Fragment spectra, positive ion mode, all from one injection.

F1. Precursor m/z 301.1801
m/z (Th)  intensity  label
83.049  133  C5H7O+
85.029  113  C4H5O2+
93.070  66  C7H9+
95.086  47  C7H11+
97.065  173  C6H9O+
105.070  79  C8H9+
107.086  74  C8H11+
121.065  999  C8H9O+
121.101  59  C9H13+
123.081  77  C8H11O+
131.086  61  C10H11+
135.081  151  C9H11O+
147.081  354  C10H11O+
149.096  234  C10H13O+
159.081  133  C11H11O+
161.096  144  C11H13O+
163.112  108  C11H15O+
171.081  91  C12H11O+
173.096  306  C12H13O+
175.112  87  C12H15O+
187.112  183  C13H15O+
201.128  305  C14H17O+
209.096  63
211.112  97  C15H15O+ (C4H10O2 lost)
223.112  73  C16H15O+ (C3H10O2 lost)
265.159  315  C19H21O+ (2 H2O lost)
283.170  332  C19H23O2+ (H2O lost)
301.181  183  precursor
ID: Ion C19H25O3+, likely [M+H]+ of C19H24O3; structure open. Class: Steroids and steroid derivatives. Estimated probability 0.96. Observed at 381 s.
Ranked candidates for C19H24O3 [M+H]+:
CC12C=CC(=O)C=C1CCC1C2C(O)CC2(C)C(=O)CCC12: 0.14
CC12C=CC(=O)CC1=CC(O)C1C2CCC2(C)C(=O)CCC12: 0.04
CC12C=CC(=O)C=C1CCC1C2CC(O)C2(C)C(=O)CCC12: 0.03
14-Hydroxyandrosta-1,4-diene-3,17-dione, CC12C=CC(=O)C=C1CCC1C2CCC2(C)C(=O)CCC12O: 0.03
other: 0.76

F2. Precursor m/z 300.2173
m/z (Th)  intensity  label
81.070  17
85.029  999  C4H5O2+
88.076  15
89.060  10
91.054  11
95.086  21
106.086  21
107.085  11
111.117  110  C8H15+
121.101  24
139.112  185  C9H15O+
144.102  27
157.122  15
171.066  36
219.139  19
241.144  168  C13H21O4+ (C3H9N lost)
247.133  15
265.144  26
282.114  11
282.207  14
300.218  431  precursor
ID: Level 3: CAR 9:1 | C16H29NO4 | [M+H]+. Observed at 382 s.

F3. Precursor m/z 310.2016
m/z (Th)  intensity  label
79.054  42  C6H7+
81.070  53  C6H9+
85.029  999  C4H5O2+
87.044  11
89.060  16
91.054  10
93.070  59  C7H9+
103.039  23
105.070  33
107.086  28
115.076  103  C6H11O2+
117.055  126  C5H9O3+
121.101  102  C9H13+
131.086  36
133.086  13
144.102  27
145.086  48  C7H13O3+
149.096  51  C10H13O+
157.050  53  C7H9O4+
161.081  28
167.107  11
169.122  13
251.128  92  C14H19O4+ (C3H9N lost)
310.202  361  precursor
ID: Fragments are those of a acylcarnitine. Mass fits CAR 10:3, C17H27NO4, as [M+H]+. Observed at 382 s.

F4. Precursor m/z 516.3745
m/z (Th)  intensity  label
75.044  382  C3H7O2+
85.065  32
87.044  114  C4H7O2+
89.060  212  C4H9O2+
91.039  51  C3H7O3+
97.065  131  C6H9O+
99.081  175  C6H11O+
101.060  117  C5H9O2+
103.039  35
103.075  183  C5H11O2+
113.060  193  C6H9O2+
115.076  499  C6H11O2+
117.055  143  C5H9O3+
117.091  330  C6H13O2+
131.070  999  C6H11O3+
133.086  681
147.102  81  C7H15O3+
161.118  59  C8H17O3+
173.117  383  C9H17O3+
175.097  106  C8H15O4+
175.133  82  C9H19O3+
191.128  338  C9H19O4+
205.144  29
231.159  40  C12H23O4+
249.170  142  C12H25O5+
307.212  89
365.255  33
499.350  123  C24H51O10+ (NH3 lost)
ID: Ion C24H54NO10+, likely [M+NH4]+ of C24H50O10; structure open. Estimated probability 0.92. Observed at 385 s.

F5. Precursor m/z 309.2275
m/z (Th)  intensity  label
81.070  18
83.086  54  C6H11+
85.029  66  C4H5O2+
85.065  16
86.032  18
87.044  38
89.060  999  C4H9O2+
95.086  17
101.096  174  C6H13O+
103.075  37
107.070  33
113.060  32
114.063  17
117.091  83  C6H13O2+
119.086  17
131.107  20
133.086  46
145.122  257  C8H17O2+
147.081  23
177.112  47  C8H17O4+
189.148  19
245.154  22
250.116  22
251.186  17
273.185  16
291.159  24
291.195  17
309.223  22
ID: Ion C15H33O6+, likely [M+H]+ of C15H32O6; structure open. Class: Organooxygen compounds. Estimated probability 0.97. Observed at 385 s.
Ranked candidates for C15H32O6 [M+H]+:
CCCCOCCOCCOCCOCCOCCCO (in silico): 0.09
CCCCOCCOCCOCCOCCOCC(C)O (in silico): 0.06
other: 0.85

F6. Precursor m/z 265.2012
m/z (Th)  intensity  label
89.060  999  C4H9O2+
93.070  137  C7H9+
95.086  123  C7H11+
103.075  162  C5H11O2+
105.070  150  C8H9+
107.086  196  C8H11+
115.112  907  C7H15O+
119.086  150  C9H11+
131.086  151  C10H11+
133.086  788
133.101  146
145.101  231  C11H13+
151.097  407  C6H15O4+
159.117  217
159.138  124  C9H19O2+
173.096  136
173.133  145
187.112  193
187.148  156
191.107  125
201.127  203
205.086  210
205.122  214
219.138  301
247.097  144
247.133  311
247.170  203
265.201  174  precursor
ID: Ion C13H29O5+, likely [M+H]+ of C13H28O5; structure open. Class: Organooxygen compounds. Estimated probability 0.99. Observed at 387 s.
Ranked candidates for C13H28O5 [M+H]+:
2-[2-[2-(1-butoxypropan-2-yloxy)ethoxy]ethoxy]ethanol, CCCCOCC(C)OCCOCCOCCO: 0.10
CCCCOCCCOCCOCCOCCO (in silico): 0.03
other: 0.87

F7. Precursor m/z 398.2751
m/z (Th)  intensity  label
85.065  14
87.044  28
89.060  11
101.060  63  C5H9O2+
103.039  34
103.075  150  C5H11O2+
113.060  31
114.063  12
115.075  54  C6H11O2+
117.055  239  C5H9O3+
117.091  60  C6H13O2+
131.070  999  C6H11O3+
141.091  30
145.086  65  C7H13O3+
175.097  12
175.133  21
189.112  47  C9H17O4+
247.154  11
381.248  30
ID: Ion C18H40NO8+, likely [M+NH4]+ of C18H36O8; structure open. Estimated probability 0.98. Observed at 387 s.

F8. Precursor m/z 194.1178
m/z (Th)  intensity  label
79.054  19
81.070  32  C6H9+
91.054  18
93.070  40  C7H9+
95.086  33  C7H11+ (C4H5NO2 lost)
96.044  21
96.081  47  C6H10N+ (C5H6O2 lost)
97.065  18
97.101  247  C7H13+ (C4H3NO2 lost)
98.060  124  C5H8NO+ (C6H8O lost)
105.070  38  C8H9+ (C3H7NO2 lost)
106.073  59
107.086  60  C8H11+ (C3H5NO2 lost)
109.065  47  C7H9O+ (C4H7NO lost)
110.060  51  C6H8NO+ (C5H8O lost)
121.101  43  C9H13+ (C2H3NO2 lost)
123.117  18
124.076  47  C7H10NO+ (C4H6O lost)
124.112  367  C8H14N+ (C3H2O2 lost)
134.068  42
134.105  35
135.044  23
138.128  616  C9H16N+ (C2O2 lost)
148.110  20
152.107  288  C9H14NO+ (C2H2O lost)
166.123  419  C10H16NO+ (CO lost)
176.081  29
194.118  999  precursor
ID: Composition C11H16NO2+; not identified further. Estimated probability 0.92. Observed at 392 s.

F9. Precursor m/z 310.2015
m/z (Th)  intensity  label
79.054  39
81.070  44  C6H9+
85.029  999  C4H5O2+
88.039  11
89.060  14
93.070  63  C7H9+
95.086  12
105.070  13
107.049  19
107.086  24
111.044  11
115.076  73  C6H11O2+
121.101  108  C9H13+
131.070  117  C6H11O3+
131.085  25
144.102  27
145.086  30
149.096  73  C10H13O+
157.050  43  C7H9O4+
167.107  18
251.128  77  C14H19O4+ (C3H9N lost)
275.129  13
292.196  10
310.203  344  precursor
ID: Fragments are those of a acylcarnitine. Mass fits CAR 10:3, C17H27NO4, as [M+H]+. Observed at 394 s.

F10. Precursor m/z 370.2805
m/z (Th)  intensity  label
83.086  115  C6H11+
85.065  11
87.044  68  C4H7O2+
87.081  24
89.060  999  C4H9O2+
101.096  467  C6H13O+
103.075  74  C5H11O2+
107.070  21
117.055  28
117.091  125  C6H13O2+
129.091  16
131.070  13
131.107  33
133.086  152
135.101  15
142.123  31
145.122  370  C8H17O2+
147.102  39
175.133  30
177.112  51  C8H17O4+
184.064  22
189.149  337  C10H21O3+
221.138  18
239.149  12
251.185  13
295.212  44  C14H31O6+ (C3H9NO lost)
321.010  17
353.254  147  C17H37O7+ (NH3 lost)
ID: Ion C17H40NO7+, likely [M+NH4]+ of C17H36O7; structure open. Class: Organooxygen compounds. Estimated probability 0.99. Observed at 394 s.

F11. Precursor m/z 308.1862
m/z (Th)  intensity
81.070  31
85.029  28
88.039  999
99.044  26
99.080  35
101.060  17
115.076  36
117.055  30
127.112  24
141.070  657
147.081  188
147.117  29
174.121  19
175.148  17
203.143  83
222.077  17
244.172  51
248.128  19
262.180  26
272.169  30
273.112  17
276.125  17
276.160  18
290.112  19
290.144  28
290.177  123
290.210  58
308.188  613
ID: No confident match or formula. Observed at 395 s.

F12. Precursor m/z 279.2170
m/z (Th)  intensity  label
75.044  55  C3H7O2+
81.070  23
85.065  195  C5H9O+
87.044  42  C4H7O2+
87.081  999  C5H11O+
89.060  30
95.086  23
101.096  24
103.075  107  C5H11O2+
115.112  25
117.091  119  C6H13O2+
127.112  87  C8H15O+
129.127  53  C8H17O+
143.107  109  C8H15O2+
145.122  899  C8H17O2+
159.117  31
173.154  26
201.127  23
203.164  145  C11H23O3+ (C3H8O2 lost)
215.143  24
219.138  25
221.175  24
226.074  25
233.154  33
261.043  110
261.113  28
261.149  43
279.217  205  precursor
ID: Ion C14H31O5+, likely [M+H]+ of C14H30O5; structure open. Class: Organooxygen compounds. Estimated probability 0.93. Observed at 396 s.
Ranked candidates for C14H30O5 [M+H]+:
CCOCC(C)OCC(C)OCC(C)OCC(C)O: 0.37
2-[2-[2-(2-ethoxypropoxy)propoxy]propoxy]propan-1-ol, CCOC(C)COC(C)COC(C)COC(C)CO: 0.11
other: 0.52

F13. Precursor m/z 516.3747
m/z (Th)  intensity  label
75.044  126  C3H7O2+
87.044  39
89.060  264  C4H9O2+
97.065  51  C6H9O+
99.081  80  C6H11O+
101.060  45  C5H9O2+
101.096  51  C6H13O+
103.075  87  C5H11O2+
113.060  42  C6H9O2+
115.075  222  C6H11O2+
117.055  375  C5H9O3+
117.091  999  C6H13O2+
131.070  66  C6H11O3+
133.086  444
147.102  48  C7H15O3+
157.123  29
161.081  57  C7H13O4+
173.117  73  C9H17O3+
175.133  418  C9H19O3+
191.128  113  C9H19O4+
233.175  117  C12H25O4+
249.170  61  C12H25O5+
251.185  22
291.217  30
307.212  63
365.254  19
447.348  22
499.349  68  C24H51O10+ (NH3 lost)
ID: Ion C24H54NO10+, likely [M+NH4]+ of C24H50O10; structure open. Class: Organooxygen compounds. Estimated probability 0.96. Observed at 396 s.

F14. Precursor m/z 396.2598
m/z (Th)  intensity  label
75.044  41  C3H7O2+
85.065  19
87.044  49  C4H7O2+
97.065  38
99.081  22
103.075  158  C5H11O2+
113.060  407  C6H9O2+
115.075  147  C6H11O2+
117.091  32
131.070  999  C6H11O3+
133.086  61
173.117  31
189.112  49  C9H17O4+
191.128  34
361.164  11
379.232  16
ID: Ion formula probably C18H38NO8+. Estimated probability 0.65. Observed at 398 s.

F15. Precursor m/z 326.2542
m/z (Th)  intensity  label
87.044  23
89.060  999  C4H9O2+
97.101  44  C7H13+
103.075  101  C5H11O2+
105.070  21
107.070  41  C4H11O3+
115.112  611  C7H15O+
117.091  17
131.070  37
133.086  362
149.118  12
151.097  24
159.138  143  C9H19O2+
177.112  501  C8H17O4+
195.123  465  C8H19O5+
228.033  10
235.154  50
253.165  16
291.159  11
309.227  412  C15H33O6+ (NH3 lost)
ID: Ion C15H36NO6+, likely [M+NH4]+ of C15H32O6; structure open. Class: Organooxygen compounds. Estimated probability 0.99. Observed at 398 s.
Ranked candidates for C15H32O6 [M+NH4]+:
CCCCOCC(C)OCCOCCOCCOCCO: 0.25
CCCCOCCCOCCOCCOCCOCCO (in silico): 0.09
other: 0.66

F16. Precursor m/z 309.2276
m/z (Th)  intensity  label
81.070  90  C6H9+
89.060  999  C4H9O2+
93.070  91  C7H9+
95.086  123  C7H11+
103.075  112  C5H11O2+
105.070  67  C8H9+
107.086  95  C8H11+
115.112  428  C7H15O+
117.091  188  C6H13O2+
119.086  90  C9H11+
121.101  81  C9H13+
123.080  70  C8H11O+
133.086  350
133.101  74
141.070  392
142.073  462
145.101  93  C11H13+
147.080  67  C10H11O+
157.101  67  C12H13+
177.112  212  C8H17O4+
184.097  91
195.123  243  C8H19O5+
231.138  72
245.154  99
273.149  74
273.185  121
291.160  99
291.196  217
ID: Ion C15H33O6+, likely [M+H]+ of C15H32O6; structure open. Class: Organooxygen compounds. Estimated probability 0.99. Observed at 398 s.
Ranked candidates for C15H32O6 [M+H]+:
2-[2-[2-[2-(2-pentoxyethoxy)ethoxy]ethoxy]ethoxy]ethanol, CCCCCOCCOCCOCCOCCOCCO: 0.08
CCC(C)COCCOCCOCCOCCOCCO: 0.04
other: 0.88

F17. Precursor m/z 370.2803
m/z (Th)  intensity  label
83.086  87  C6H11+
84.081  64
86.097  66
87.044  101  C4H7O2+
89.060  999  C4H9O2+
93.070  59  C7H9+
95.085  67  C7H11+
101.060  57  C5H9O2+
101.096  281  C6H13O+
107.086  61  C8H11+
117.055  81  C5H9O3+
119.086  60  C9H11+
131.107  116  C7H15O2+
133.086  141
133.101  54
145.122  556  C8H17O2+
161.096  77  C11H13O+
184.064  226
189.091  64
189.148  177  C10H21O3+
275.129  62
289.145  65
307.156  72
317.177  95
335.150  104
335.187  66
352.159  58
353.254  163  C17H37O7+ (NH3 lost)
ID: Ion C17H40NO7+, likely [M+NH4]+ of C17H36O7; structure open. Class: Organooxygen compounds. Estimated probability 0.95. Observed at 400 s.

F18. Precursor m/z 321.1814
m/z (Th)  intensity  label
94.065  21
95.086  43  C7H11+
97.065  171  C6H9O+
108.044  152  C6H6NO+
122.060  395  C7H8NO+
124.076  35
136.076  53  C8H10NO+
138.091  375  C8H12NO+
140.107  201  C8H14NO+
150.055  717  C8H8NO2+
152.071  94  C8H10NO2+
164.071  266  C9H10NO2+
174.091  52  C11H12NO+
182.081  16
202.123  61  C13H16NO+
215.093  18
216.102  45  C13H14NO2+
216.138  41  C14H18NO+
230.118  184  C14H16NO2+ (C3H9NO2 lost)
244.097  19
244.133  200  C15H18NO2+ (C2H7NO2 lost)
261.160  17
271.144  15
272.128  581  C16H18NO3+ (CH7NO lost)
289.155  999  C16H21N2O3+ (CH4O lost)
303.170  29
304.154  210  C17H22NO4+ (NH3 lost)
321.181  155  precursor
ID: Ion C17H25N2O4+, likely [M+H]+ of C17H24N2O4; structure open. Estimated probability 0.85. Observed at 402 s.

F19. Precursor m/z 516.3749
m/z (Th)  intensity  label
75.044  19
81.070  18
87.044  96  C4H7O2+
89.060  549  C4H9O2+
97.065  20
99.081  58  C6H11O+
101.060  63  C5H9O2+
103.039  165  C4H7O3+
103.075  60  C5H11O2+
105.091  15
113.060  18
115.075  52  C6H11O2+
117.055  422  C5H9O3+
117.091  164  C6H13O2+
131.070  60  C6H11O3+
131.107  16
133.086  999
145.086  45  C7H13O3+
147.065  20
161.081  46  C7H13O4+
173.118  17
175.133  62  C9H19O3+
191.128  170  C9H19O4+
233.175  19
235.118  20
249.170  38
307.211  15
499.348  22
ID: Ion C24H54NO10+, likely [M+NH4]+ of C24H50O10; structure open. Class: Organooxygen compounds. Estimated probability 0.97. Observed at 403 s.

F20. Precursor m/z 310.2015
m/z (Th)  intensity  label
79.054  43  C6H7+
81.070  19
85.029  999  C4H5O2+
85.065  15
87.044  53  C4H7O2+
91.054  14
93.070  65  C7H9+
95.086  13
105.070  13
107.049  23
107.086  20
111.044  15
121.101  114  C9H13+
129.070  16
131.070  106  C6H11O3+
131.085  26
142.074  10
144.102  56  C7H14NO2+
145.086  504  C7H13O3+
149.096  55  C10H13O+
167.107  13
251.128  57  C14H19O4+ (C3H9N lost)
292.159  14
292.205  29
310.203  327  precursor
ID: acylcarnitine; CAR 10:3; C17H27NO4; [M+H]+. Observed at 404 s.

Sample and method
Source given for the study: environmental samples
Acquired on: Q Exactive
Preparation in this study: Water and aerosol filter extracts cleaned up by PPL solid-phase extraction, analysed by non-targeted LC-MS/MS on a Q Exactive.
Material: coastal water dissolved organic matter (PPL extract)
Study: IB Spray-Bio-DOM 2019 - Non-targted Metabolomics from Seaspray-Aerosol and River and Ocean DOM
